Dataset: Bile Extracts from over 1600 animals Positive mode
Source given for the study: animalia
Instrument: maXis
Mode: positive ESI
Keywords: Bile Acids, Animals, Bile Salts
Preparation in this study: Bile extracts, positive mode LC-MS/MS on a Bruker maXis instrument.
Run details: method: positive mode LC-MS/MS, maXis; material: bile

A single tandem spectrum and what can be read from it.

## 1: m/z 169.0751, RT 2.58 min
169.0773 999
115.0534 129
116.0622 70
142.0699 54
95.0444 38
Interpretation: Ion C11H9N2+, likely [M+H]+ of C11H8N2; structure open. Confidence 0.93.
Structure candidates for C11H8N2 [M+H]+, most likely first: Norharman, c1ccc2c(c1)[nH]c1cnccc12 (30%) | Carboline, c1ccc2c(c1)[nH]c1ncccc12 (4%) | something else (66%)
Assigned peaks: m/z 169.0773 precursor | m/z 115.0534 C9H7+ (C2H2N2 lost)
